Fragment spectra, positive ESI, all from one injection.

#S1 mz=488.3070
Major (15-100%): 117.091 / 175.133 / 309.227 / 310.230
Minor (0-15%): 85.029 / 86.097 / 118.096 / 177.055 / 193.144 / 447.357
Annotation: Ion C21H46NO11+, likely [M+NH4]+ of C21H42O11; structure open. Estimated probability 0.97. It comes off at 2.5 min.
Peak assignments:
- 309.227 C15H33O6+
- 193.144 C9H21O4+
- 177.055 C10H9O3+
- 175.133 C9H19O3+
- 117.091 C6H13O2+
- 85.029 C4H5O2+
Chance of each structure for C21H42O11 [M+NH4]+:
- CC(O)COC(C)COC(C)COC(C)COC(C)COC1OC(CO)C(O)C(O)C1O (in silico): 0.07
- CC(CO)OCC(C)OCC(C)OCC(C)OCC(C)OC1OC(CO)C(O)C(O)C1O (in silico): 0.06
- something else: 0.87

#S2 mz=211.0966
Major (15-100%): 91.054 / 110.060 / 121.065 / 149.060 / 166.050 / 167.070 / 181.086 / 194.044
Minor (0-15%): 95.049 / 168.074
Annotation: Ion formula C11H15O4+; adduct and structure open. Estimated probability 0.99. It comes off at 2.5 min.
Peak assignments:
- 181.086 C10H13O3+
- 167.070 C9H11O3+
- 149.060 C9H9O2+
- 121.065 C8H9O+
- 95.049 C6H7O+
- 91.054 C7H7+

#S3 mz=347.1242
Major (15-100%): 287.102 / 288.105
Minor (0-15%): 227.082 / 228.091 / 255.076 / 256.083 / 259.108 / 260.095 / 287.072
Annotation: Ion C17H19N2O6+, likely [M+H]+ of C17H18N2O6; structure open. Estimated probability 0.96. It comes off at 2.5 min.
Peak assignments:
- 287.102 C15H15N2O4+
- 259.108 C14H15N2O3+
- 255.076 C14H11N2O3+
- 227.082 C13H11N2O2+

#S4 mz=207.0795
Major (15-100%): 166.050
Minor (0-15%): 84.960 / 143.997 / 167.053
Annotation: No annotation. It comes off at 2.6 min.

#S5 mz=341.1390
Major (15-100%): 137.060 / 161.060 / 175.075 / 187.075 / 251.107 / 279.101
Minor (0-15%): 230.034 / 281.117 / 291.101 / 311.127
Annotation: Ion formula C20H21O5+; adduct and structure open. Estimated probability 1.00. It comes off at 2.6 min.
Peak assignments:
- 311.127 C19H19O4+
- 291.101 C19H15O3+
- 281.117 C18H17O3+
- 279.101 C18H15O3+
- 251.107 C17H15O2+
- 187.075 C12H11O2+
- 175.075 C11H11O2+
- 161.060 C10H9O2+
- 137.060 C8H9O2+

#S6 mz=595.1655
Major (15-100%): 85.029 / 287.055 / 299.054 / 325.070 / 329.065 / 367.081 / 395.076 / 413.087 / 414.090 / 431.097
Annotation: Ion formula C27H31O15+; adduct and structure open. Estimated probability 1.00. It comes off at 2.7 min.
Peak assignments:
- 431.097 C21H19O10+
- 413.087 C21H17O9+
- 367.081 C20H15O7+
- 329.065 C17H13O7+
- 325.070 C18H13O6+
- 299.054 C16H11O6+
- 287.055 C15H11O6+
- 85.029 C4H5O2+

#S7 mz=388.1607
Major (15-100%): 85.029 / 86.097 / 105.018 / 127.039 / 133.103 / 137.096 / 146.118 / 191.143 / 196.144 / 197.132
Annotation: Ion formula C17H26NO9+; adduct and structure open. Class: Organooxygen compounds. Estimated probability 0.97. It comes off at 2.7 min.
Peak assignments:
- 191.143 C13H19O+
- 137.096 C9H13O+
- 127.039 C6H7O3+
- 105.018 C3H5O4+
- 85.029 C4H5O2+

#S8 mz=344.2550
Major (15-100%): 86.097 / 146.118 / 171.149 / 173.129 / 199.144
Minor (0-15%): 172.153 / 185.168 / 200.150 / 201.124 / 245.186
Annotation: Ion C17H34N3O4+, likely [M+H]+ of C17H33N3O4; structure open. Class: Polypeptides. Estimated probability 0.96. It comes off at 2.7 min.
Peak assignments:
- 245.186 C12H25N2O3+
- 201.124 C9H17N2O3+
- 199.144 C10H19N2O2+
- 173.129 C8H17N2O2+
- 171.149 C9H19N2O+
- 146.118 C7H16NO2+
- 86.097 C5H12N+

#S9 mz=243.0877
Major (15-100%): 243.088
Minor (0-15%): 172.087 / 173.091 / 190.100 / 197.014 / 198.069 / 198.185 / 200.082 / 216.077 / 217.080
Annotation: Level 2: lumichrome | C12H10N4O2 | [M+H]+ | Cc1cc2nc3[nH]c(=O)[nH]c(=O)c3nc2cc1C. Belongs to Pteridines and derivatives. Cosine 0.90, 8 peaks. It comes off at 2.7 min.
Peak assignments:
- 243.088 C12H11N4O2+ (precursor)
- 216.077 C11H10N3O2+
- 200.082 C11H10N3O+
- 172.087 C10H10N3+

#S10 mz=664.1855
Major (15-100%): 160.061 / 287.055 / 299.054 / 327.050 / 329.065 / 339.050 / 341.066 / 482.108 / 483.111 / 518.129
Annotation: Ion C30H34NO16+, likely [M+H]+ of C30H33NO16; structure open. Estimated probability 0.96. It comes off at 2.7 min.
Peak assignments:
- 518.129 C24H24NO12+
- 482.108 C24H20NO10+
- 341.066 C18H13O7+
- 339.050 C18H11O7+
- 329.065 C17H13O7+
- 327.050 C17H11O7+
- 299.054 C16H11O6+
- 287.055 C15H11O6+
- 160.061 C6H10NO4+

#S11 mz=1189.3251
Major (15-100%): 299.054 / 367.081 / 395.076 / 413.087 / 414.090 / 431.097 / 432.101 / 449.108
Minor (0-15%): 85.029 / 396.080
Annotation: Ion formula C54H61O30+; adduct and structure open. Class: Flavonoids. Estimated probability 0.99. It comes off at 2.7 min.
Peak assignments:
- 449.108 C21H21O11+
- 431.097 C21H19O10+
- 413.087 C21H17O9+
- 395.076 C21H15O8+
- 367.081 C20H15O7+
- 299.054 C16H11O6+
- 85.029 C4H5O2+

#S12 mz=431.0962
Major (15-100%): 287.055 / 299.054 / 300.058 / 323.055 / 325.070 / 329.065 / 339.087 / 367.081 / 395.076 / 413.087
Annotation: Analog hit: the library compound | O=C1c2c(O)cc(O)cc2OC(c2ccc(O)c(OC3OC(CO)C(O)C(O)C3O)c2)C1O | [M+H-H2O]+ | delta -18.0106 | -H2O. That gives C21H19O10+. Treat the relationship as a lead only. May be an in-source fragment of S6. It comes off at 2.7 min.
Peak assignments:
- 413.087 C21H17O9+
- 395.076 C21H15O8+
- 367.081 C20H15O7+
- 339.087 C19H15O6+
- 329.065 C17H13O7+
- 325.070 C18H13O6+
- 299.054 C16H11O6+
- 287.055 C15H11O6+

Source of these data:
Source: Zea mays with Bacillus subtilis
Instrument: Q-Exactive
Preparation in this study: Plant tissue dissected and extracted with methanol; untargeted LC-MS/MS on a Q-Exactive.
Material: corn plant tissue
Treatment: Bacillus subtilis inoculation
Extract: methanol
Dataset: Corn-Bacillus Interaction V
